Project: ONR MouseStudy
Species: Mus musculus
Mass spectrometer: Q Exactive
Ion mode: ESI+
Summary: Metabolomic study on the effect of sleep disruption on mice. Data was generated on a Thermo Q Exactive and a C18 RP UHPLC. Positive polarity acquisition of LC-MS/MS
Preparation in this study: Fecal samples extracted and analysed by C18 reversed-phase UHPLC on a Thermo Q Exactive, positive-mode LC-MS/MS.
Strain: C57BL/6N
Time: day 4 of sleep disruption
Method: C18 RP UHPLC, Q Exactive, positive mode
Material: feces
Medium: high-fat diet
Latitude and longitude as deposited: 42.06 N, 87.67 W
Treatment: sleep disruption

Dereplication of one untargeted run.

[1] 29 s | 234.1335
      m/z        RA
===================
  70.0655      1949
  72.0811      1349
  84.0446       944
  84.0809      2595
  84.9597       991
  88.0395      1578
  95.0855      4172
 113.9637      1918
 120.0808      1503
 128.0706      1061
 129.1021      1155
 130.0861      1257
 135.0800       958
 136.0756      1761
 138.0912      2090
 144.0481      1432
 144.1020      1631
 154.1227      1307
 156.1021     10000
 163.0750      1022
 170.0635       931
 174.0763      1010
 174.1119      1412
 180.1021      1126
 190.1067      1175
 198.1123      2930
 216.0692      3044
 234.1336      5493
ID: C10H20NO5+; most likely C10H19NO5 as [M+H]+. No structure assigned.
Peak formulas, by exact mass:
  70.0655 C4H8N+ loss of C6H12O5
  72.0811 C4H10N+ loss of C6H10O5
  84.0446 C4H6NO+ loss of C6H14O4
  84.0809 C5H10N+ loss of C5H10O5
  88.0395 C3H6NO2+ loss of C7H14O3
  95.0855 C7H11+ loss of C3H9NO5
  120.0808 C8H10N+ loss of C2H10O5
  128.0706 C6H10NO2+ loss of C4H10O3
  130.0861 C6H12NO2+ loss of C4H8O3
  135.0800 C9H11O+ loss of CH9NO4
  136.0756 C8H10NO+ loss of C2H10O4
  138.0912 C8H12NO+ loss of C2H8O4
  144.1020 C7H14NO2+ loss of C3H6O3
  154.1227 C9H16NO+ loss of CH4O4
  156.1021 C8H14NO2+ loss of C2H6O3
  163.0750 C10H11O2+ loss of H9NO3
  174.0763 C7H12NO4+ loss of C3H8O
  174.1119 C8H16NO3+ loss of C2H4O2
  180.1021 C10H14NO2+ loss of 3 H2O
  190.1067 C8H16NO4+ loss of C2H4O
  198.1123 C10H16NO3+ loss of 2 H2O
  234.1336 C10H20NO5+ precursor

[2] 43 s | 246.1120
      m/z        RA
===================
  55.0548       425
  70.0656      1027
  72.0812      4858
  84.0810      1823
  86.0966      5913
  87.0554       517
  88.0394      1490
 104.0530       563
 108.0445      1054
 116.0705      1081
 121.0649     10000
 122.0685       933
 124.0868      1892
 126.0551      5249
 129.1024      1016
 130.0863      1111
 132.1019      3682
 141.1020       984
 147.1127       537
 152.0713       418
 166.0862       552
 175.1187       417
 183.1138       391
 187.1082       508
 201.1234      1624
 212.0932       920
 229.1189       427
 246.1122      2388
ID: Composition C14H16NO3+; not identified further.
Peak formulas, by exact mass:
  55.0548 C4H7+ loss of C10H9NO3
  70.0656 C4H8N+ loss of C10H8O3
  72.0812 C4H10N+ loss of C10H6O3
  84.0810 C5H10N+ loss of C9H6O3
  88.0394 C3H6NO2+ loss of C11H10O
  108.0445 C6H6NO+ loss of C8H10O2
  116.0705 C5H10NO2+ loss of C9H6O
  121.0649 C8H9O+ loss of C6H7NO2
  126.0551 C6H8NO2+ loss of C8H8O
  130.0863 C6H12NO2+ loss of C8H4O
  152.0713 C8H10NO2+ loss of C6H6O
  166.0862 C9H12NO2+ loss of C5H4O
  246.1122 C14H16NO3+ precursor

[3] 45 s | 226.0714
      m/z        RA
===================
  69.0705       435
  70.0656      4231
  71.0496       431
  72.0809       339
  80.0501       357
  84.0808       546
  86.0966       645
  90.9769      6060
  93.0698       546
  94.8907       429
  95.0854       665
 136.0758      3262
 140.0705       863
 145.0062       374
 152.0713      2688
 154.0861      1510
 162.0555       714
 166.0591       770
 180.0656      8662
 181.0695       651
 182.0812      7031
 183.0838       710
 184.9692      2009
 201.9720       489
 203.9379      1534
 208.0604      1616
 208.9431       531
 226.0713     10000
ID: C10H12NO5+; most likely C10H11NO5 as [M+H]+. No structure assigned.
Peak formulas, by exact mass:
  69.0705 C5H9+ loss of C5H3NO5
  70.0656 C4H8N+ loss of C6H4O5
  71.0496 C4H7O+ loss of C6H5NO4
  80.0501 C5H6N+ loss of C5H6O5
  93.0698 C7H9+ loss of C3H3NO5
  95.0854 C7H11+ loss of C3HNO5
  136.0758 C8H10NO+ loss of C2H2O4
  140.0705 C7H10NO2+ loss of C3H2O3
  152.0713 C8H10NO2+ loss of C2H2O3
  154.0861 C8H12NO2+ loss of C2O3
  162.0555 C9H8NO2+ loss of CH2O2 + H2O
  180.0656 C9H10NO3+ loss of CH2O2
  182.0812 C9H12NO3+ loss of CO2
  208.0604 C10H10NO4+ loss of H2O
  226.0713 C10H12NO5+ precursor

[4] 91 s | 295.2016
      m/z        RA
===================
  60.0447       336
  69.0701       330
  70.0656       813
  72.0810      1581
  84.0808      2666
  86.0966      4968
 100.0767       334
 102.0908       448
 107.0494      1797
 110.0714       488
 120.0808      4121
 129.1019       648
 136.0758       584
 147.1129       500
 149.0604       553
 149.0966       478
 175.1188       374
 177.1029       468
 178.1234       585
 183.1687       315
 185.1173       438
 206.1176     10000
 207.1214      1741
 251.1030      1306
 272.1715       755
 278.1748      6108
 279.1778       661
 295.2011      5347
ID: Composition C16H27N2O3+; not identified further.
Peak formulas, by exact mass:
  70.0656 C4H8N+
  72.0810 C4H10N+
  84.0808 C5H10N+
  86.0966 C5H12N+
  102.0908 C5H12NO+ loss of C11H15NO2
  107.0494 C7H7O+ loss of C9H20N2O2
  120.0808 C8H10N+ loss of C8H17NO3
  129.1019 C6H13N2O+ loss of C10H14O2
  136.0758 C8H10NO+ loss of C8H17NO2
  147.1129 C6H15N2O2+ loss of C10H12O
  149.0604 C9H9O2+ loss of C7H18N2O
  149.0966 C10H13O+ loss of C6H14N2O2
  177.1029 C10H13N2O+ loss of C6H14O2
  178.1234 C11H16NO+ loss of C5H11NO2
  185.1173 C10H17O3+ loss of C6H10N2
  206.1176 C12H16NO2+ loss of C4H11NO
  278.1748 C16H24NO3+ loss of NH3
  295.2011 C16H27N2O3+ precursor

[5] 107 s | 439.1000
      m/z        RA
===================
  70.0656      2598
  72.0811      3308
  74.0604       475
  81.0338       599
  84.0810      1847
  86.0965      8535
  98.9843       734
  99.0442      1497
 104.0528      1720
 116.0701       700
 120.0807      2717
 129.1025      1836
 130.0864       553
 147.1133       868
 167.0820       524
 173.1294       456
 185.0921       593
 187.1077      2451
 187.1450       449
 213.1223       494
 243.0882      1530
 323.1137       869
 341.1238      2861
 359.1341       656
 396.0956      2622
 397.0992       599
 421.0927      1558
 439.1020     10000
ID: C17H20N4O8P+; most likely C17H19N4O8P as [M+H]+. No structure assigned. Likely class: Pteridines and derivatives.
Peak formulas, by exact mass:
  70.0656 C4H8N+
  72.0811 C4H10N+
  74.0604 C3H8NO+
  81.0338 C5H5O+
  84.0810 C5H10N+
  86.0965 C5H12N+
  99.0442 C5H7O2+
  116.0701 C5H10NO2+
  120.0807 C8H10N+
  129.1025 C6H13N2O+
  130.0864 C6H12NO2+
  185.0921 C8H13N2O3+
  187.1077 C8H15N2O3+
  341.1238 C17H17N4O4+ loss of H3PO4
  359.1341 C17H19N4O5+ loss of HPO3
  396.0956 C16H19N3O7P+ loss of HNCO
  421.0927 C17H18N4O7P+ loss of H2O
  439.1020 C17H20N4O8P+ precursor
Chance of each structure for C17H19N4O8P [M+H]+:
  Cc1cc2nc3c(O)nc(=O)nc-3n(CC(O)C(O)C3COP(=O)(O)O3)c2cc1C: 0.14
  Cc1cc2nc3c(=O)[nH]c(=O)nc-3n(CC(O)C3OP(=O)(O)OCC3O)c2cc1C (in silico): 0.03
  other: 0.83

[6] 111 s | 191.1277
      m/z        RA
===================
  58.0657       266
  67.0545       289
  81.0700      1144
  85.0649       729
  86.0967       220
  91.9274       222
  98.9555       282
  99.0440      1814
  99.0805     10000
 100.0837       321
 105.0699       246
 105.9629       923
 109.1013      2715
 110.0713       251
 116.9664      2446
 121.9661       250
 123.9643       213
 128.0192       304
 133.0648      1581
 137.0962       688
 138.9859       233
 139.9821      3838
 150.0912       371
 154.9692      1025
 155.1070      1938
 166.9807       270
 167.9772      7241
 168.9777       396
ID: C9H19O4+; most likely C9H18O4 as [M+H]+. No structure assigned.
Peak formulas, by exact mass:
  81.0700 C6H9+ loss of C3H10O4
  85.0649 C5H9O+ loss of C4H10O3
  99.0440 C5H7O2+ loss of C4H12O2
  99.0805 C6H11O+ loss of C3H8O3
  109.1013 C8H13+ loss of CH6O4
  137.0962 C9H13O+ loss of 3 H2O
  155.1070 C9H15O2+ loss of 2 H2O

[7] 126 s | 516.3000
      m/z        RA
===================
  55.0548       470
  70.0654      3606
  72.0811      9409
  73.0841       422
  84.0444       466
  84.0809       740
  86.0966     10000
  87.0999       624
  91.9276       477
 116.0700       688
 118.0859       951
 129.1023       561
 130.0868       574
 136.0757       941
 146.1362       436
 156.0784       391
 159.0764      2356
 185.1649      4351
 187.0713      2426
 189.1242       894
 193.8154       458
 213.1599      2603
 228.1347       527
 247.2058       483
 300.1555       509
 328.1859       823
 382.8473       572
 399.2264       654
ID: C23H42N5O8+; most likely C23H41N5O8 as [M+H]+. No structure assigned.
Peak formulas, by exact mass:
  55.0548 C4H7+
  70.0654 C4H8N+
  72.0811 C4H10N+
  84.0444 C4H6NO+
  84.0809 C5H10N+
  86.0966 C5H12N+
  116.0700 C5H10NO2+
  118.0859 C5H12NO2+
  129.1023 C6H13N2O+
  130.0868 C6H12NO2+
  136.0757 C8H10NO+
  159.0764 C6H11N2O3+
  185.1649 C10H21N2O+
  187.0713 C7H11N2O4+
  189.1242 C8H17N2O3+
  213.1599 C11H21N2O2+
  228.1347 C10H18N3O3+
  247.2058 C17H27O+
  300.1555 C13H22N3O5+
  328.1859 C15H26N3O5+ loss of C8H16N2O3

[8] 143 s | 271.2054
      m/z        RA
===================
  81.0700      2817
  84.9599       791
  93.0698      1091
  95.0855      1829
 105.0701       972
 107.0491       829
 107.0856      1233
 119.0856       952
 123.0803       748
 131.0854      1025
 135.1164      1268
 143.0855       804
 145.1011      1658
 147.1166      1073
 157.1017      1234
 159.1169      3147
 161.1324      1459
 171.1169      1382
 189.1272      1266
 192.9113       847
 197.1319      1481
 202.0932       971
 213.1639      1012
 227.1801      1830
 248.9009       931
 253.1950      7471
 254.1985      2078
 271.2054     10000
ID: Composition C19H27O+; not identified further. Likely class: Steroids and steroid derivatives.
Peak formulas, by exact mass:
  81.0700 C6H9+ loss of C13H18O
  93.0698 C7H9+ loss of C12H18O
  95.0855 C7H11+ loss of C12H16O
  105.0701 C8H9+ loss of C11H18O
  107.0491 C7H7O+ loss of C12H20
  107.0856 C8H11+ loss of C11H16O
  119.0856 C9H11+ loss of C10H16O
  123.0803 C8H11O+ loss of C11H16
  131.0854 C10H11+ loss of C9H16O
  135.1164 C10H15+ loss of C9H12O
  143.0855 C11H11+ loss of C8H16O
  145.1011 C11H13+ loss of C8H14O
  147.1166 C11H15+ loss of C8H12O
  157.1017 C12H13+ loss of C7H14O
  159.1169 C12H15+ loss of C7H12O
  161.1324 C12H17+ loss of C7H10O
  171.1169 C13H15+ loss of C6H12O
  189.1272 C13H17O+ loss of C6H10
  197.1319 C15H17+ loss of C4H10O
  213.1639 C16H21+ loss of C3H6O
  227.1801 C17H23+ loss of C2H4O
  253.1950 C19H25+ loss of H2O
  271.2054 C19H27O+ precursor

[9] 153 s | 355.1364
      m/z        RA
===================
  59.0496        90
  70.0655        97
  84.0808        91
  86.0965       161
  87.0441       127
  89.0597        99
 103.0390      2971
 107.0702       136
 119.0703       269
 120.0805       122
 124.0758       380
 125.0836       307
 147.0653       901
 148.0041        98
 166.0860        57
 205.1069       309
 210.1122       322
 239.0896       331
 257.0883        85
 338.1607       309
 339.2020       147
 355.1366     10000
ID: C15H24NaO8+; most likely C15H24O8 as [M+Na]+. No structure assigned. This ion alone may not settle the call.
Peak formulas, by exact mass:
  87.0441 C4H7O2+
  103.0390 C4H7O3+
  107.0702 C4H11O3+
  119.0703 C5H11O3+
  147.0653 C6H11O4+
  205.1069 C9H17O5+ loss of C6H7NaO3
  355.1366 C15H24NaO8+ precursor

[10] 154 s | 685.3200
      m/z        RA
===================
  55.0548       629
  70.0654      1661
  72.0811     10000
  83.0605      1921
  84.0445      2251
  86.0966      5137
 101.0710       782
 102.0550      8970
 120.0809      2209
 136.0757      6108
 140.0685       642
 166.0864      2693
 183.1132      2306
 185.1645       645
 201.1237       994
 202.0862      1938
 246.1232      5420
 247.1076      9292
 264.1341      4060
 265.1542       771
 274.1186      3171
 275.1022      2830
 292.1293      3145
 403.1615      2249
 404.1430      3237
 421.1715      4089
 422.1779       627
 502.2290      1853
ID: C33H45N6O10+; most likely C33H44N6O10 as [M+H]+. No structure assigned. Likely class: Carboxylic acids and derivatives.
Peak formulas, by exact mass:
  55.0548 C4H7+
  70.0654 C4H8N+
  72.0811 C4H10N+
  83.0605 C4H7N2+
  84.0445 C4H6NO+
  86.0966 C5H12N+
  101.0710 C4H9N2O+
  102.0550 C4H8NO2+
  120.0809 C8H10N+
  136.0757 C8H10NO+
  166.0864 C9H12NO2+
  183.1132 C9H15N2O2+
  185.1645 C10H21N2O+
  201.1237 C9H17N2O3+
  202.0862 C12H12NO2+
  246.1232 C13H16N3O2+
  247.1076 C13H15N2O3+
  264.1341 C13H18N3O3+
  265.1542 C14H21N2O3+
  274.1186 C14H16N3O3+
  292.1293 C14H18N3O4+
  502.2290 C24H32N5O7+ loss of C9H13NO3
Chance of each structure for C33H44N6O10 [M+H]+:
  CC(C)C(NC(=O)C(CCC(=O)O)NC(=O)C(Cc1ccc(O)cc1)NC(=O)C(N)CCC(N)=O)C(=O)NC(Cc1ccccc1)C(=O)O (in silico): 0.23
  other: 0.77

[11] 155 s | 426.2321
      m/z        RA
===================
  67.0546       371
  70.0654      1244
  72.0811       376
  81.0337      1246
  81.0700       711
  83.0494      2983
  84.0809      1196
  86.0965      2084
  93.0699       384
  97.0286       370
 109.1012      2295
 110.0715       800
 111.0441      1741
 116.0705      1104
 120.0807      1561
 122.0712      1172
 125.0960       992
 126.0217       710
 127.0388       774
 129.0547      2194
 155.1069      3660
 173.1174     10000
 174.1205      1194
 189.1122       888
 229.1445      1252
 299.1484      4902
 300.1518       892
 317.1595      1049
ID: Composition C18H36NO10+; not identified further.
Peak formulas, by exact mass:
  81.0337 C5H5O+
  81.0700 C6H9+
  83.0494 C5H7O+
  109.1012 C8H13+
  111.0441 C6H7O2+
  125.0960 C8H13O+
  127.0388 C6H7O3+
  129.0547 C6H9O3+
  155.1069 C9H15O2+
  173.1174 C9H17O3+
  189.1122 C9H17O4+
  229.1445 C12H21O4+ loss of C6H15NO6
  299.1484 C15H23O6+ loss of C3H13NO4
  317.1595 C15H25O7+ loss of C3H11NO3

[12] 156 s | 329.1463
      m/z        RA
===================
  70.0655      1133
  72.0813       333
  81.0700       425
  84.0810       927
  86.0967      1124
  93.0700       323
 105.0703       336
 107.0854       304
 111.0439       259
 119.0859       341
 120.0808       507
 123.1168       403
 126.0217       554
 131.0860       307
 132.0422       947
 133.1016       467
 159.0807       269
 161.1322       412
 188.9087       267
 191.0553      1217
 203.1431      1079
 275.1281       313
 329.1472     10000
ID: Composition C16H22N2NaO4+; not identified further. This ion alone may not settle the call.
Peak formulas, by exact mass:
  70.0655 C4H8N+
  72.0813 C4H10N+
  81.0700 C6H9+
  84.0810 C5H10N+
  86.0967 C5H12N+
  93.0700 C7H9+
  105.0703 C8H9+
  107.0854 C8H11+
  111.0439 C6H7O2+
  119.0859 C9H11+
  120.0808 C8H10N+
  123.1168 C9H15+
  131.0860 C10H11+ loss of C6H11N2NaO4
  132.0422 C6H7NNaO+ loss of C10H15NO3
  133.1016 C10H13+ loss of C6H9N2NaO4
  159.0807 C11H11O+ loss of C5H11N2NaO3
  161.1322 C12H17+ loss of C4H5N2NaO4
  203.1431 C14H19O+ loss of C2H3N2NaO3
  275.1281 C16H19O4+ loss of H3N2Na
  329.1472 C16H22N2NaO4+ precursor

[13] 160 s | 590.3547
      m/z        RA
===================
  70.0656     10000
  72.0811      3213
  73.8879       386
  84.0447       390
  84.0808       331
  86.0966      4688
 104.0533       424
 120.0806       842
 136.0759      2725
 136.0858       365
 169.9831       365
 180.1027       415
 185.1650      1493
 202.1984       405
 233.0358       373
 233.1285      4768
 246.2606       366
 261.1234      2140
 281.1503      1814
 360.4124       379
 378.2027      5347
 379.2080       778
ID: C30H48N5O7+; most likely C30H47N5O7 as [M+H]+. No structure assigned. Likely class: Polypeptides.
Peak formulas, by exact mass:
  70.0656 C4H8N+
  72.0811 C4H10N+
  86.0966 C5H12N+
  120.0806 C8H10N+
  136.0759 C8H10NO+
  180.1027 C10H14NO2+
  185.1650 C10H21N2O+
  233.1285 C13H17N2O2+
  261.1234 C14H17N2O3+
  281.1503 C14H21N2O4+
  378.2027 C19H28N3O5+
Chance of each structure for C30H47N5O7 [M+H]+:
  CC(C)CC(N)C(=O)NC(C(=O)N1CCCC1C(=O)NC(Cc1ccc(O)cc1)C(=O)NC(C(=O)O)C(C)C)C(C)C (in silico): 0.09
  CCC(C)C(NC(=O)C(N)C(C)C)C(=O)N1CCCC1C(=O)NC(Cc1ccc(O)cc1)C(=O)NC(C(=O)O)C(C)C (in silico): 0.06
  other: 0.85

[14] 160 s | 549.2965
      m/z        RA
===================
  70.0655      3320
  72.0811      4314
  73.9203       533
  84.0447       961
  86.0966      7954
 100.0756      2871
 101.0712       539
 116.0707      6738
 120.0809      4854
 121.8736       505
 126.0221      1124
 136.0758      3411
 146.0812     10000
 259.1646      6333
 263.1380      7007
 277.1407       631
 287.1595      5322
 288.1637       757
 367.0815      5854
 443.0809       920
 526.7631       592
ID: C27H41N4O8+; most likely C27H40N4O8 as [M+H]+. No structure assigned. Likely class: Carboxylic acids and derivatives.
Peak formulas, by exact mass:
  70.0655 C4H8N+
  72.0811 C4H10N+
  84.0447 C4H6NO+
  86.0966 C5H12N+
  100.0756 C5H10NO+
  101.0712 C4H9N2O+
  116.0707 C5H10NO2+
  120.0809 C8H10N+
  136.0758 C8H10NO+
  146.0812 C6H12NO3+
  259.1646 C12H23N2O4+
  263.1380 C14H19N2O3+
  277.1407 C11H21N2O6+
  287.1595 C13H23N2O5+

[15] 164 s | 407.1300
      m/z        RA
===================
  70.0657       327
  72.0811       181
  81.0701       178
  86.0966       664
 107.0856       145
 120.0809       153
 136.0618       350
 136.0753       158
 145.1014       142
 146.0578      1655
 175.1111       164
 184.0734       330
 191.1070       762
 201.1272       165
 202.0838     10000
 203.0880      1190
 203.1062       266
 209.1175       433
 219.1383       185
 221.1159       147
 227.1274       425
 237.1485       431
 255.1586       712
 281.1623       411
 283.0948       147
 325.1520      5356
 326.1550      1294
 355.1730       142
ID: Unassigned.

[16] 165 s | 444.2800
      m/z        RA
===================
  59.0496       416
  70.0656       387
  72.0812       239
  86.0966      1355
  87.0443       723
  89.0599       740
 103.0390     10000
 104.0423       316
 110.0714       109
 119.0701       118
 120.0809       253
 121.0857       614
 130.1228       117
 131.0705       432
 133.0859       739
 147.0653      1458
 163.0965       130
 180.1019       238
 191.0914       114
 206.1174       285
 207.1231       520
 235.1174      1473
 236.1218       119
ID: C19H42NO10+; most likely C19H38O10 as [M+NH4]+. No structure assigned.
Peak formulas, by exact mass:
  59.0496 C3H7O+
  87.0443 C4H7O2+
  89.0599 C4H9O2+
  103.0390 C4H7O3+
  121.0857 C5H13O3+
  131.0705 C6H11O3+
  133.0859 C6H13O3+
  147.0653 C6H11O4+
  207.1231 C9H19O5+
  235.1174 C10H19O6+
Chance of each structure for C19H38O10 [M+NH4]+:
  CC(C)(C)OC(=O)COCCOCCOCCOCCOCCOCCOCO (in silico): 0.04
  CC(C)OCCOCCOCCOCCOCCOCCOCCOCC(=O)O: 0.04
  CCOC(=O)COCCOCCOCCOCCOCCOCCOCCOC: 0.03
  other: 0.89

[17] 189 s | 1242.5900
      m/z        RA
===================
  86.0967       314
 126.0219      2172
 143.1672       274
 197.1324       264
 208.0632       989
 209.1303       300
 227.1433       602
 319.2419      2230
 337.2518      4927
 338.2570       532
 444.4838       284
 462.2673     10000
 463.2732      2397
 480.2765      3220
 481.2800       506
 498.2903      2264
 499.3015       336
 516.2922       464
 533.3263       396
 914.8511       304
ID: Unassigned.

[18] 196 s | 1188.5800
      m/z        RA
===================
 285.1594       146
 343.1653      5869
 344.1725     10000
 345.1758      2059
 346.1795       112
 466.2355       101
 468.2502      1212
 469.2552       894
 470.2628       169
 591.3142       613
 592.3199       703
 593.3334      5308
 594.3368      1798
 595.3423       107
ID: Unknown.

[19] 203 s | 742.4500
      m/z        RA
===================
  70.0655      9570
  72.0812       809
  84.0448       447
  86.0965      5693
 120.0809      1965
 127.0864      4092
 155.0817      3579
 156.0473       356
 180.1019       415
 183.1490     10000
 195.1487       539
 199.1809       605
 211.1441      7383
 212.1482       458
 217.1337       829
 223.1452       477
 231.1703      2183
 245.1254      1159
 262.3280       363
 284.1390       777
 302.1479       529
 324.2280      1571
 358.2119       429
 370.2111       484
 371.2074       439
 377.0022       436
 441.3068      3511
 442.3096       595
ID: C38H60N7O8+; most likely C38H59N7O8 as [M+H]+. No structure assigned. Likely class: Polypeptides.
Peak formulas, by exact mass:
  70.0655 C4H8N+
  72.0812 C4H10N+
  84.0448 C4H6NO+
  86.0965 C5H12N+
  120.0809 C8H10N+
  127.0864 C6H11N2O+
  155.0817 C7H11N2O2+
  180.1019 C10H14NO2+
  183.1490 C10H19N2O+
  195.1487 C11H19N2O+
  199.1809 C11H23N2O+
  211.1441 C11H19N2O2+
  217.1337 C13H17N2O+
  223.1452 C12H19N2O2+
  231.1703 C11H23N2O3+
  245.1254 C9H17N4O4+
  284.1390 C16H18N3O2+
  324.2280 C17H30N3O3+
  358.2119 C20H28N3O3+
Chance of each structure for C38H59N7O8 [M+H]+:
  CCC(C)C(NC(=O)C(NC(=O)C1CCCN1C(=O)C(Cc1ccccc1)NC(=O)C1CCCN1C(=O)CN)C(C)CC)C(=O)NC(C(=O)O)C(C)C: 0.48
  CCC(C)C(NC(=O)C1CCCN1C(=O)C(Cc1ccccc1)NC(=O)C1CCCN1C(=O)CN)C(=O)NC(CC(C)C)C(=O)NC(C(=O)O)C(C)C: 0.12
  other: 0.40

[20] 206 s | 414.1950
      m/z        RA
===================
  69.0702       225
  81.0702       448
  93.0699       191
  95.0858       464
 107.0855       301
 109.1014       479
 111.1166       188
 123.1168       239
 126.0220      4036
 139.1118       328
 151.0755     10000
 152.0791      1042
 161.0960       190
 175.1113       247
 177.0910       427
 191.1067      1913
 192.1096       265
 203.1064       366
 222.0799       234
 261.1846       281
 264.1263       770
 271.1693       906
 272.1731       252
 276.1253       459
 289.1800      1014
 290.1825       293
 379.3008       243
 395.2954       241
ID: C20H32NO6S+; most likely C20H31NO6S as [M+H]+. No structure assigned. Likely class: Benzopyrans.
Peak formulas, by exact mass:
  81.0702 C6H9+
  95.0858 C7H11+
  109.1014 C8H13+
  126.0220 C2H8NO3S+
  151.0755 C9H11O2+
  177.0910 C11H13O2+
  191.1067 C12H15O2+
  264.1263 C11H22NO4S+ loss of C9H10O2
  271.1693 C18H23O2+ loss of C2H9NO4S
  289.1800 C18H25O3+ loss of C2H7NO3S
Chance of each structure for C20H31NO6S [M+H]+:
  Cc1c(O)cc2c(c1C)OC(C)(CCCC(C)C(=O)NCCS(=O)(=O)O)CC2 (in silico): 0.19
  other: 0.81
